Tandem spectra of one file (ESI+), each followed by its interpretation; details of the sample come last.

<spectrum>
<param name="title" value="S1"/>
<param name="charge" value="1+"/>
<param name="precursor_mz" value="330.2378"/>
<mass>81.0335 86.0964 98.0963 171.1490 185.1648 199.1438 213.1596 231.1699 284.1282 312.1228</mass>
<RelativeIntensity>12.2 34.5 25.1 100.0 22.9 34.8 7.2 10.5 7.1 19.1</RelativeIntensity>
<ann>"C5H5O+" "C5H12N+" "C6H12N+" "C9H19N2O+" "C10H21N2O+" "C10H19N2O2+" "C11H21N2O2+" "C11H23N2O3+ (loss of C5H9NO)" "" ""</ann>
</spectrum>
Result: Likely formula C16H31N3O4 ([M+H]+, ion C16H32N3O4+). tR 2.0 min.
Chance of each structure for C16H31N3O4 [M+H]+: Val-Val-Ile, CCC(C)C(NC(=O)C(NC(=O)C(N)C(C)C)C(C)C)C(=O)O: 0.25 | Val-Val-Leu, CC(C)CC(NC(=O)C(NC(=O)C(N)C(C)C)C(C)C)C(=O)O: 0.16 | none of these: 0.59

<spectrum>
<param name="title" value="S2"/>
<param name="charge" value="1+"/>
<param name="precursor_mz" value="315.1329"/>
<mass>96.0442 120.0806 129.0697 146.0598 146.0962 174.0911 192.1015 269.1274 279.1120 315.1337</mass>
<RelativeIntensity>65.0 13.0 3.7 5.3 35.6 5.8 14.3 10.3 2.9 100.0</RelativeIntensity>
<ann>"C5H6NO+" "C8H10N+" "C10H9+" "C9H8NO+" "C10H12N+" "C11H12NO+" "C11H14NO2+" "C16H17N2O2+ (loss of CH2O2)" "C17H15N2O2+ (loss of 2 H2O)" "C17H19N2O4+ precursor"</ann>
</spectrum>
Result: The ion is C17H19N2O4+. Class: Carboxylic acids and derivatives. tR 2.0 min.
Chance of each structure for C17H19N2O4 [M]+: CC(C(=O)NC(Cc1ccccc1)C(=O)O)[n+]1cccc(O)c1 (in silico): 0.22 | none of these: 0.78

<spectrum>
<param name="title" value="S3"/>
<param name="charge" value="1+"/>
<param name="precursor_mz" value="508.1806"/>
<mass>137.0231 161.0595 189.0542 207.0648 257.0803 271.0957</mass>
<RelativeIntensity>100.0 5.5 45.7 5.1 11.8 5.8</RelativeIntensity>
<ann>"C7H5O3+" "C10H9O2+" "C11H9O3+" "C11H11O4+" "C15H13O4+" "C16H15O4+"</ann>
</spectrum>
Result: Formula only (level 4): C24H26O11, [M+NH4]+. tR 2.0 min.

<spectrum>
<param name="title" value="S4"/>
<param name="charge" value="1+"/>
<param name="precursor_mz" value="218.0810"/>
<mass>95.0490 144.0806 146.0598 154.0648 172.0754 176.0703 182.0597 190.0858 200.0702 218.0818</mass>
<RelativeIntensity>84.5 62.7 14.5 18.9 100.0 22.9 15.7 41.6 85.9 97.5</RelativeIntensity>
<ann>"C6H7O+" "C10H10N+ (loss of C2H2O3)" "C9H8NO+ (loss of C3H4O2)" "C11H8N+ (loss of CH2O2 + H2O)" "C11H10NO+ (loss of CH2O2)" "C10H10NO2+ (loss of C2H2O)" "C12H8NO+ (loss of 2 H2O)" "C11H12NO2+ (loss of CO)" "C12H10NO2+ (loss of H2O)" "C12H12NO3+ precursor"</ann>
</spectrum>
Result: The ion is C12H12NO3+. tR 2.0 min.
Chance of each structure for C12H13NO4 [M+H-H2O]+: O=Cc1ccc(CO)n1Cc1ccc(CO)o1: 0.30 | none of these: 0.70

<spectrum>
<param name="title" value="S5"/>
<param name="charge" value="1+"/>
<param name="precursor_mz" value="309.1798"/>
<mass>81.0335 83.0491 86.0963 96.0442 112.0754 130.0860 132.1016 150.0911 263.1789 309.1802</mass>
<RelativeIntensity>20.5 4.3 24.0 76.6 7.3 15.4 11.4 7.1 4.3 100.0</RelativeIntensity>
<ann>"C5H5O+" "C5H7O+" "C5H12N+" "C5H6NO+" "C6H10NO+" "C6H12NO2+" "C6H14NO2+" "C9H12NO+" "" "C16H25N2O4+ precursor"</ann>
</spectrum>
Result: Ion formula probably C16H25N2O4+. tR 2.1 min.

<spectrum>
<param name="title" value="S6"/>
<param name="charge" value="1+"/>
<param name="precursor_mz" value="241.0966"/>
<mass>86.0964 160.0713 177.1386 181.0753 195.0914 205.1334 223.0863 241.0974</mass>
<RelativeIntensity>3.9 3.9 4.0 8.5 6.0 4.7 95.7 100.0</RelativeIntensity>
<ann>"" "" "" "C12H9N2+ (loss of C2H4O2)" "C13H11N2+ (loss of CH2O2)" "" "C14H11N2O+ (loss of H2O)" "C14H13N2O2+ precursor"</ann>
</spectrum>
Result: Likely formula C14H12N2O2 ([M+H]+, ion C14H13N2O2+). tR 2.1 min.
Chance of each structure for C14H12N2O2 [M+H]+: O=C(O)CCc1nccc2c1[nH]c1ccccc12: 0.14 | none of these: 0.86

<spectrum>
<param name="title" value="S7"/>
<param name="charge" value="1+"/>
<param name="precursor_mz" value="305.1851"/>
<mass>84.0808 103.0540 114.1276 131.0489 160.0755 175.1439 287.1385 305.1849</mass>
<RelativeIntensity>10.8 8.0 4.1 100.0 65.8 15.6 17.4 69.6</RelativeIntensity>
<ann>"C5H10N+" "C8H7+" "C7H16N+" "C9H7O+" "C10H10NO+" "C8H19N2O2+" "" "C17H25N2O3+ precursor"</ann>
</spectrum>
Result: Likely formula C17H24N2O3 ([M+H]+, ion C17H25N2O3+). tR 2.1 min.

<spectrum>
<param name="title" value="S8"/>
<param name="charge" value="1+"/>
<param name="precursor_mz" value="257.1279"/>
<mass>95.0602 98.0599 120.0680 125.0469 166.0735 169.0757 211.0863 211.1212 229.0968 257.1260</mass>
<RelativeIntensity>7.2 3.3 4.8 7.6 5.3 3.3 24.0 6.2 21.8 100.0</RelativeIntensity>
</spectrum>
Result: No confident match or formula. tR 2.1 min.

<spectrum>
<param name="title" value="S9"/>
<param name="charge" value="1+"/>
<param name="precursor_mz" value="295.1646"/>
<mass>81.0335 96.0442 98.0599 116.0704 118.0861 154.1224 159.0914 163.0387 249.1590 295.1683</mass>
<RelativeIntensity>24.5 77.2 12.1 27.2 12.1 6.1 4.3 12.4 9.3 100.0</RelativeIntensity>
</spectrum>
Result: No annotation. tR 2.1 min.

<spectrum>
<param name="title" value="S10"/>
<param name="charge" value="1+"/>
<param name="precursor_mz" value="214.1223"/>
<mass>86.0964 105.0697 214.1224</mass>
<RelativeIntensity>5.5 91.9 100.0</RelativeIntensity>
<ann>"" "C8H9+" "C14H16NO+ precursor"</ann>
</spectrum>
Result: The ion is C14H16NO+. tR 2.1 min.

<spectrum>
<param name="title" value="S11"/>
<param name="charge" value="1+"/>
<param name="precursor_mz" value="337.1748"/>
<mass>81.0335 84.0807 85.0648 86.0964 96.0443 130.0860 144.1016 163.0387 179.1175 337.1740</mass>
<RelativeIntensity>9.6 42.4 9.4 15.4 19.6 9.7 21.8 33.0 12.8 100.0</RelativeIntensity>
<ann>"C5H5O+" "C5H10N+" "C5H9O+" "C5H12N+" "C5H6NO+" "C6H12NO2+" "C7H14NO2+" "C9H7O3+" "C10H15N2O+" "C17H25N2O5+ precursor"</ann>
</spectrum>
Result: Likely formula C17H24N2O5 ([M+H]+, ion C17H25N2O5+). tR 2.2 min.

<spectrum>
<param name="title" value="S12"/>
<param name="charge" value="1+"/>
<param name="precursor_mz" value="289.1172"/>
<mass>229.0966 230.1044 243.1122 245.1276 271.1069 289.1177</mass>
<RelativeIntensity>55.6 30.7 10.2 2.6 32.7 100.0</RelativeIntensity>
<ann>"C13H13N2O2+ (loss of C2H4O2)" "C13H14N2O2+•" "C14H15N2O2+ (loss of CH2O2)" "C14H17N2O2+ (loss of CO2)" "C15H15N2O3+ (loss of H2O)" "C15H17N2O4+ precursor"</ann>
</spectrum>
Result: Likely formula C15H16N2O4 ([M+H]+, ion C15H17N2O4+). tR 2.2 min.

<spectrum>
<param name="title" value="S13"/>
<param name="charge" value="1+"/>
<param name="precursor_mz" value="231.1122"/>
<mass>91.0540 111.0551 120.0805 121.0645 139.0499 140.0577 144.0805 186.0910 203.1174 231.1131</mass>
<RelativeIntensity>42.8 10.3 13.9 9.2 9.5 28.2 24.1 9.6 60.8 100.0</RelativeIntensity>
<ann>"C7H7+" "C5H7N2O+" "C8H10N+" "C8H9O+" "C6H7N2O2+ (loss of C7H8)" "C6H8N2O2+•" "C10H10N+ (loss of C3H5NO2)" "C12H12NO+ (loss of CH3NO)" "C12H15N2O+ (loss of CO)" "C13H15N2O2+ precursor"</ann>
</spectrum>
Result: The ion is C13H15N2O2+. tR 2.2 min.

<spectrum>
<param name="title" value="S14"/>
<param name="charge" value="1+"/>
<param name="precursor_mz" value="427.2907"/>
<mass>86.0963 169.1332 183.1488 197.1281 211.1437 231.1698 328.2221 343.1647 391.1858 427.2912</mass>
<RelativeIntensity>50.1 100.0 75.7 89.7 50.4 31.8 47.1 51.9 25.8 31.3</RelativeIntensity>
<ann>"C5H12N+" "C9H17N2O+" "C10H19N2O+" "C10H17N2O2+" "C11H19N2O2+" "C11H23N2O3+" "C16H30N3O4+ (loss of C5H9NO)" "" "" "C21H39N4O5+ precursor"</ann>
</spectrum>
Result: Likely formula C21H38N4O5 ([M+H]+, ion C21H39N4O5+). tR 2.2 min.

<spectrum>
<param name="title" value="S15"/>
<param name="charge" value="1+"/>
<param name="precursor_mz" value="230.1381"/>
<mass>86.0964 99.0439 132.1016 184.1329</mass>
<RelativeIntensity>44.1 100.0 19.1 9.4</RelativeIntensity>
<ann>"C5H12N+" "C5H7O2+" "C6H14NO2+ (loss of C5H6O2)" "C10H18NO2+ (loss of CH2O2)"</ann>
</spectrum>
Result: Likely formula C11H19NO4 ([M+H]+, ion C11H20NO4+). tR 2.2 min.
Chance of each structure for C11H19NO4 [M+H]+: 4-methyl-2-(4-oxopentanoylamino)pentanoic acid, CC(=O)CCC(=O)NC(CC(C)C)C(=O)O: 0.23 | 3-methyl-2-(4-oxopentanoylamino)pentanoic acid, CCC(C)C(NC(=O)CCC(C)=O)C(=O)O (in silico): 0.03 | none of these: 0.74

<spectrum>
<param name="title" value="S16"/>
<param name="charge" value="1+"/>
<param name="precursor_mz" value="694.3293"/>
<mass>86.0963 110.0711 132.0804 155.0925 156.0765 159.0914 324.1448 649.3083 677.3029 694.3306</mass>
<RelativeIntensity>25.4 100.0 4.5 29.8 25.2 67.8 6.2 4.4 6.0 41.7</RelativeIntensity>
<ann>"C5H12N+" "C5H8N3+" "C9H10N+" "C6H11N4O+" "C6H10N3O2+" "C10H11N2+" "" "C32H41N8O7+ (loss of CH3NO)" "C33H41N8O8+ (loss of NH3)" "C33H44N9O8+ precursor"</ann>
</spectrum>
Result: Likely formula C33H43N9O8 ([M+H]+, ion C33H44N9O8+). Class: Polypeptides. tR 2.3 min.

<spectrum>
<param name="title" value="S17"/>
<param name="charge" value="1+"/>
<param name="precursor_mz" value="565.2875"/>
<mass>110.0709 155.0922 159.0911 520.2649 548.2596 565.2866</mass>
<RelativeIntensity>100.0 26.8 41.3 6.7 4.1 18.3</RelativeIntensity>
<ann>"C5H8N3+" "C6H11N4O+" "C10H11N2+" "C27H34N7O4+ (loss of CH3NO)" "C28H34N7O5+ (loss of NH3)" "C28H37N8O5+ precursor"</ann>
</spectrum>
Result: Likely formula C28H36N8O5 ([M+H]+, ion C28H37N8O5+). tR 2.3 min.
Chance of each structure for C28H36N8O5 [M+H]+: CC(C)CC(NC(=O)C1CCC(=O)N1)C(=O)NC(Cc1c[nH]c2ccccc12)C(=O)NC(Cc1cnc[nH]1)C(N)=O (in silico): 0.06 | CCC(C)C(NC(=O)C1CCC(=O)N1)C(=O)NC(Cc1c[nH]c2ccccc12)C(=O)NC(Cc1cnc[nH]1)C(N)=O (in silico): 0.06 | none of these: 0.88

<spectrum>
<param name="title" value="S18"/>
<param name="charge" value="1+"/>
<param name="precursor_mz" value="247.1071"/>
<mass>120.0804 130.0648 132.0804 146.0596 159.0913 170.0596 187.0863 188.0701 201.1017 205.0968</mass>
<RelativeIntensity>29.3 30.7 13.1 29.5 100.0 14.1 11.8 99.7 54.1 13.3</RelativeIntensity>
<ann>"" "C9H8N+ indolylmethyl (quinolinium)" "C9H10N+ from *Cc1c[nH]c2ccccc12" "C9H8NO+" "C10H11N2+ tryptophan immonium" "C11H8NO+ (loss of C2H7NO2)" "C11H11N2O+ (loss of C2H4O2)" "C11H10NO2+ from *C(Cc1c[nH]c2ccccc12)C(=O)O" "C12H13N2O+ (loss of CH2O2)" "C11H13N2O2+ (loss of C2H2O)"</ann>
</spectrum>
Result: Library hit: N-Acetyltryptophan; C13H14N2O3; [M+H]+; CC(=O)NC(Cc1c[nH]c2ccccc12)C(=O)O. tR 2.3 min.

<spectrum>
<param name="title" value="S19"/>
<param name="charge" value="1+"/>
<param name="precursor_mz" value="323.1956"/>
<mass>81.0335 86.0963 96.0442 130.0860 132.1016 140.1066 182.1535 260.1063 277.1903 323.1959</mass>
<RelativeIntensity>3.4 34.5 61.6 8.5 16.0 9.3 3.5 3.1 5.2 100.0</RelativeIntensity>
<ann>"C5H5O+" "C5H12N+" "C5H6NO+" "C6H12NO2+" "C6H14NO2+" "C8H14NO+" "C11H20NO+" "" "C16H25N2O2+ (loss of CH2O2)" "C17H27N2O4+ precursor"</ann>
</spectrum>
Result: The ion is C17H27N2O4+. Class: Carboxylic acids and derivatives. tR 2.3 min.

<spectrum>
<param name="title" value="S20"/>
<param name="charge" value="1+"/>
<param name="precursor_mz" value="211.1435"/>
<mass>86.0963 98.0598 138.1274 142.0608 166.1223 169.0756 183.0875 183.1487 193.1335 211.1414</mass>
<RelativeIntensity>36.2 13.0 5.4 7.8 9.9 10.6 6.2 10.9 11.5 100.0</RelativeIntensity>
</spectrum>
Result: No confident match or formula. tR 2.3 min.

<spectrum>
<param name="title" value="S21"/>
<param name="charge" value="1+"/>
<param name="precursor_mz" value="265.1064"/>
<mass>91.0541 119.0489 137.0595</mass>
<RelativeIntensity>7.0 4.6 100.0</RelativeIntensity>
<ann>"C7H7+" "C8H7O+" "C8H9O2+"</ann>
</spectrum>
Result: The ion is C14H17O5+. tR 2.4 min.

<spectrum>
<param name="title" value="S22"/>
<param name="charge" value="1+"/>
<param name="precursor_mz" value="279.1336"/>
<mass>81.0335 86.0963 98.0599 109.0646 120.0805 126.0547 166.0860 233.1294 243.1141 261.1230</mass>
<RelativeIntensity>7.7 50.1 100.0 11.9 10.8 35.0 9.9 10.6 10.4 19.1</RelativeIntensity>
<ann>"C5H5O+" "C5H12N+" "C5H8NO+" "C7H9O+" "C8H10N+" "C6H8NO2+" "C9H12NO2+" "" "" "C14H17N2O3+ (loss of H2O)"</ann>
</spectrum>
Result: The ion is C14H19N2O4+. tR 2.4 min.

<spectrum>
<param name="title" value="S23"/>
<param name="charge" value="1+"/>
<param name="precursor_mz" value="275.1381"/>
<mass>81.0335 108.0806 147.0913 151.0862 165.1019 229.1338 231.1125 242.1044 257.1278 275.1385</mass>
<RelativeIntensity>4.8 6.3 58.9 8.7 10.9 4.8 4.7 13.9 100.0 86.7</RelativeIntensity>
<ann>"C5H5O+" "C7H10N+" "C9H11N2+" "C8H11N2O+" "C9H13N2O+" "C14H17N2O+ (loss of CH2O2)" "C13H15N2O2+ (loss of C2H4O)" "C14H14N2O2+•" "C15H17N2O2+ (loss of H2O)" "C15H19N2O3+ precursor"</ann>
</spectrum>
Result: Likely formula C15H18N2O3 ([M+H]+, ion C15H19N2O3+). tR 2.4 min.

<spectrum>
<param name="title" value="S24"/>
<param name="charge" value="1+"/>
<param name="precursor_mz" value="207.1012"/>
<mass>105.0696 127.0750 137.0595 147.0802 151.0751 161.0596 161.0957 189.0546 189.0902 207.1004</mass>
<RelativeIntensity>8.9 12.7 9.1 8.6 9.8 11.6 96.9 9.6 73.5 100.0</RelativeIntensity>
<ann>"C8H9+" "C7H11O2+ (loss of C5H4O)" "C8H9O2+ (loss of C4H6O)" "C10H11O+ (loss of C2H4O2)" "C9H11O2+ (loss of C3H4O)" "C10H9O2+ (loss of C2H6O)" "C11H13O+ (loss of CH2O2)" "" "C12H13O2+ (loss of H2O)" "C12H15O3+ precursor"</ann>
</spectrum>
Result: The ion is C12H15O3+. tR 2.4 min.

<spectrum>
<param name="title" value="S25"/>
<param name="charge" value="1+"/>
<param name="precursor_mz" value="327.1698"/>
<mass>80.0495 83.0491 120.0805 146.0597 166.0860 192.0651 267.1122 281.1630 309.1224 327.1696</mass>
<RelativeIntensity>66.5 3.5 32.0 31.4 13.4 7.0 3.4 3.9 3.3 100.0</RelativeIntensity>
<ann>"C5H6N+" "C5H7O+" "C8H10N+" "C9H8NO+" "C9H12NO2+" "C10H10NO3+" "C16H15N2O2+ (loss of C3H8O)" "" "" "C19H23N2O3+ precursor"</ann>
</spectrum>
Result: The ion is C19H23N2O3+. tR 2.4 min.

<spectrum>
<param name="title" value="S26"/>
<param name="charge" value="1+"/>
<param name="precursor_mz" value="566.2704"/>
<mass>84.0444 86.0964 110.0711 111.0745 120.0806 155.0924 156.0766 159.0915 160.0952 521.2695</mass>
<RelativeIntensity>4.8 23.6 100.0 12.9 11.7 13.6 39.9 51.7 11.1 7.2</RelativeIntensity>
<ann>"C4H6NO+" "C5H12N+" "C5H8N3+" "" "C8H10N+" "C6H11N4O+" "C6H10N3O2+" "C10H11N2+" "" ""</ann>
</spectrum>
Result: Likely formula C28H35N7O6 ([M+H]+, ion C28H36N7O6+). Class: Polypeptides. tR 2.5 min.
Chance of each structure: CCC(C)C(NC(=O)C1CCC(=O)N1)C(=O)NC(Cc1c[nH]c2ccccc12)C(=O)NC(Cc1cnc[nH]1)C(=O)O as [M+H]+ (in silico): 0.14 | CC(C)CC(NC(=O)C1CCC(=O)N1)C(=O)NC(Cc1c[nH]c2ccccc12)C(=O)NC(Cc1cnc[nH]1)C(=O)O as [M+H]+ (in silico): 0.04 | CCC(C)C(NC(=O)C(N)CCC(=O)O)C(=O)NC(Cc1c[nH]c2ccccc12)C(=O)NC(Cc1cnc[nH]1)C(=O)O as [M+H-H2O]+ (in silico): 0.03 | none of these: 0.79

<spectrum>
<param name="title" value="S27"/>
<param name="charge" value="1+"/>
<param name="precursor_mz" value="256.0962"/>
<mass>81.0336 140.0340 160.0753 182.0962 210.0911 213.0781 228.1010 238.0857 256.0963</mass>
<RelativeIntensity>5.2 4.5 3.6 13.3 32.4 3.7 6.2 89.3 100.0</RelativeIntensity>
<ann>"C5H5O+" "C6H6NO3+" "C10H10NO+ (loss of C5H4O2)" "C13H12N+ (loss of C2H2O3)" "C14H12NO+ (loss of CH2O2)" "" "C14H14NO2+ (loss of CO)" "C15H12NO2+ (loss of H2O)" "C15H14NO3+ precursor"</ann>
</spectrum>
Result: Likely formula C15H13NO3 ([M+H]+, ion C15H14NO3+). tR 2.5 min.
Chance of each structure for C15H13NO3 [M+H]+: Amfenac, Nc1c(CC(=O)O)cccc1C(=O)c1ccccc1: 0.44 | none of these: 0.56

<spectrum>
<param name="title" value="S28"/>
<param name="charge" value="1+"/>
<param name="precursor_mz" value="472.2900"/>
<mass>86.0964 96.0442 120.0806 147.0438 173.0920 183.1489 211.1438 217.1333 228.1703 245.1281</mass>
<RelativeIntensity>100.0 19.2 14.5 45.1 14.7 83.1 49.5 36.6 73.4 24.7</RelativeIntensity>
<ann>"C5H12N+" "C5H6NO+" "C8H10N+" "C9H7O2+" "C7H13N2O3+" "C10H19N2O+" "C11H19N2O2+" "C13H17N2O+" "C11H22N3O2+" "C14H17N2O2+"</ann>
</spectrum>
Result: Likely formula C25H37N5O4 ([M+H]+, ion C25H38N5O4+). tR 2.5 min.

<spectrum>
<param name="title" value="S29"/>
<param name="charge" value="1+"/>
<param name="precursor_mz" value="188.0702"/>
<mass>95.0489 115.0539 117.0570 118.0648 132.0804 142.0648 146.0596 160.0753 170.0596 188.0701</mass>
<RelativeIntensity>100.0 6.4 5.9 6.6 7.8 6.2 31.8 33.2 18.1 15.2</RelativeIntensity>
<ann>"C6H7O+ (loss of C5H3NO)" "C9H7+ (loss of C2H3NO2)" "" "C8H8N+ (loss of C3H2O2)" "C9H10N+ (loss of C2O2)" "C10H8N+ (loss of CH2O2)" "C9H8NO+ (loss of C2H2O)" "C10H10NO+ (loss of CO)" "C11H8NO+ (loss of H2O)" "C11H10NO2+ precursor"</ann>
</spectrum>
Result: The ion is C11H10NO2+. tR 2.5 min.

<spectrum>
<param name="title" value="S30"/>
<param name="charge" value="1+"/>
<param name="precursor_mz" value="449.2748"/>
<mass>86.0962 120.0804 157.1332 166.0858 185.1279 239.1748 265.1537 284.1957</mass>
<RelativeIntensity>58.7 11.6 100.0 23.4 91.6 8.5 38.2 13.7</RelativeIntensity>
<ann>"C5H12N+" "C8H10N+" "C8H17N2O+" "C9H12NO2+" "C9H17N2O2+" "C13H23N2O2+" "C14H21N2O3+" "C14H26N3O3+"</ann>
</spectrum>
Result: Likely formula C23H36N4O5 ([M+H]+, ion C23H37N4O5+). Class: Polypeptides. tR 2.5 min.

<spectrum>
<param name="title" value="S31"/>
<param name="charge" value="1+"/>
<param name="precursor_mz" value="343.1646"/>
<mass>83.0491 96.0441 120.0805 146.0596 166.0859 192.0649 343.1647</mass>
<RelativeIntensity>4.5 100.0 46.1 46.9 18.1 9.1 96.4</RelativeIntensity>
<ann>"C5H7O+" "C5H6NO+" "C8H10N+" "C9H8NO+" "C9H12NO2+" "C10H10NO3+" "C19H23N2O4+ precursor"</ann>
</spectrum>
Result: Likely formula C19H22N2O4 ([M+H]+, ion C19H23N2O4+). Class: Carboxylic acids and derivatives. tR 2.6 min.

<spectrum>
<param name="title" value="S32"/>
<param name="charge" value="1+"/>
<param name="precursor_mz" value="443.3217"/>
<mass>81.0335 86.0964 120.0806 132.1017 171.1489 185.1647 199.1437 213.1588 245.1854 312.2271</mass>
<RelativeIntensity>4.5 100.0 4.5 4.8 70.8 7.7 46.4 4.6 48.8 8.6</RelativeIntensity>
<ann>"C5H5O+" "C5H12N+" "C8H10N+" "C6H14NO2+" "C9H19N2O+" "C10H21N2O+" "C10H19N2O2+" "C11H21N2O2+" "C12H25N2O3+" "C16H30N3O3+"</ann>
</spectrum>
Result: Likely formula C22H42N4O5 ([M+H]+, ion C22H43N4O5+). tR 2.6 min.

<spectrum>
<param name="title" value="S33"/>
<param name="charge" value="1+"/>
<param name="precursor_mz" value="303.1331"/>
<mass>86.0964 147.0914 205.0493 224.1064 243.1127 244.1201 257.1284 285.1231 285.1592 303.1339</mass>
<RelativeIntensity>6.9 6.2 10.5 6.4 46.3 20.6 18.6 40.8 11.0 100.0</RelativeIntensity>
<ann>"C5H12N+" "C9H11N2+" "C11H9O4+ (loss of C5H10N2)" "C15H14NO+ (loss of CH5NO3)" "C14H15N2O2+ (loss of C2H4O2)" "C14H16N2O2+•" "C15H17N2O2+ (loss of CH2O2)" "C16H17N2O3+ (loss of H2O)" "" "C16H19N2O4+ precursor"</ann>
</spectrum>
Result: Likely formula C16H18N2O4 ([M+H]+, ion C16H19N2O4+). tR 2.6 min.
Chance of each structure for C16H18N2O4 [M+H]+: C=CC1=C(C)C(=CC2=C(C)C(CCC(=O)O)C(=O)N2)NC1=O: 0.07 | C=CC1=C(C)C(=O)NC1=CC1=C(C)C(CCC(=O)O)C(=O)N1: 0.04 | none of these: 0.89

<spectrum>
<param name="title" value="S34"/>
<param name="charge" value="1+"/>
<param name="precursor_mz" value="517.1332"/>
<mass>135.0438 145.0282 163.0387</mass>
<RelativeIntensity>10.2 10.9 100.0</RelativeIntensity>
<ann>"C8H7O2+" "C9H5O2+" "C9H7O3+"</ann>
</spectrum>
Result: Isochlorogenic acid A, O=C(C=Cc1ccc(O)c(O)c1)OC1CC(O)(C(=O)O)CC(OC(=O)C=Cc2ccc(O)c(O)c2)C1O or a close isomer (C25H24O12, [M+H]+). Class: Organooxygen compounds. tR 2.6 min.
Chance of each structure for C25H24O12 [M+H]+: Isochlorogenic acid A, O=C(C=Cc1ccc(O)c(O)c1)OC1CC(O)(C(=O)O)CC(OC(=O)C=Cc2ccc(O)c(O)c2)C1O: 0.42 | 3,4-di-O-caffeoylquinic acid, O=C(C=Cc1ccc(O)c(O)c1)OC1CC(O)(C(=O)O)CC(O)C1OC(=O)C=Cc1ccc(O)c(O)c1: 0.17 | Cynarin, O=C(C=Cc1ccc(O)c(O)c1)OC1CC(OC(=O)C=Cc2ccc(O)c(O)c2)(C(=O)O)CC(O)C1O: 0.13 | 1,4-Dicaffeoylquinic acid, O=C(C=Cc1ccc(O)c(O)c1)OC1C(O)CC(OC(=O)C=Cc2ccc(O)c(O)c2)(C(=O)O)CC1O: 0.06 | none of these: 0.22

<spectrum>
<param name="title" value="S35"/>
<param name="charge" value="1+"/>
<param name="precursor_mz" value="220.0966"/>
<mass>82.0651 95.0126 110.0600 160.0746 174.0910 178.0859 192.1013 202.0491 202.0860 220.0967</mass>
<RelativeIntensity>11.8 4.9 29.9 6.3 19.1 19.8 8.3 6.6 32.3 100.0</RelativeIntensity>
<ann>"C5H8N+" "C5H3O2+" "C6H8NO+" "C10H10NO+ (loss of C2H4O2)" "C11H12NO+ (loss of CH2O2)" "C10H12NO2+ (loss of C2H2O)" "C11H14NO2+ (loss of CO)" "" "C12H12NO2+ (loss of H2O)" "C12H14NO3+ precursor"</ann>
</spectrum>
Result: The ion is C12H14NO3+. tR 2.6 min.

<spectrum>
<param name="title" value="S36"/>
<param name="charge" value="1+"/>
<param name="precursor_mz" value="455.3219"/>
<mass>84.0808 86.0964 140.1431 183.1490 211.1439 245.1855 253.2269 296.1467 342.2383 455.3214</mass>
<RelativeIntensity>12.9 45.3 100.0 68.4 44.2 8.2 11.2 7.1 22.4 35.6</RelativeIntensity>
<ann>"C5H10N+" "C5H12N+" "C9H18N+" "C10H19N2O+" "C11H19N2O2+" "C12H25N2O3+" "C15H29N2O+" "" "C17H32N3O4+" "C23H43N4O5+ precursor"</ann>
</spectrum>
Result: Likely formula C23H42N4O5 ([M+H]+, ion C23H43N4O5+). tR 2.6 min.

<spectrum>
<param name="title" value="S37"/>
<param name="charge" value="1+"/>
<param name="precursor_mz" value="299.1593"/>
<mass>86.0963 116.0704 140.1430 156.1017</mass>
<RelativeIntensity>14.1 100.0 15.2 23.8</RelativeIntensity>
<ann>"C5H12N+" "C5H10NO2+" "C9H18N+" "C8H14NO2+"</ann>
</spectrum>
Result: Likely formula C14H22N2O5 ([M+H]+, ion C14H23N2O5+). Class: Carboxylic acids and derivatives. tR 2.7 min.
Chance of each structure for C14H22N2O5 [M+H]+: CCC(C)C(NC(=O)C1CO1)C(=O)N1CCCC1C(=O)O: 0.13 | CC(C)CC(NC(=O)C1CO1)C(=O)N1CCCC1C(=O)O (in silico): 0.03 | none of these: 0.84

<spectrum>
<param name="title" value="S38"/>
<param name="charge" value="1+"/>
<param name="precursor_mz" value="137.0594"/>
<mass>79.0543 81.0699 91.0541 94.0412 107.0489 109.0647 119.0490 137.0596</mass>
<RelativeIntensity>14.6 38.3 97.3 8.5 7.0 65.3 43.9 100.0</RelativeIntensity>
<ann>"C6H7+ (loss of C2H2O2)" "C6H9+ (loss of C2O2)" "C7H7+ (loss of CH2O2)" "" "C7H7O+ (loss of CH2O)" "C7H9O+ (loss of CO)" "C8H7O+ (loss of H2O)" "C8H9O2+ precursor"</ann>
</spectrum>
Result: The ion is C8H9O2+. tR 2.7 min.

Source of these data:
Acquired on: Q Exactive
Extract: methanol-water (1:1)
Method: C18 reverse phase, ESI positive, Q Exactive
Material: coffee stain extract
Run type: standard
Project: phase2 1000 teeth
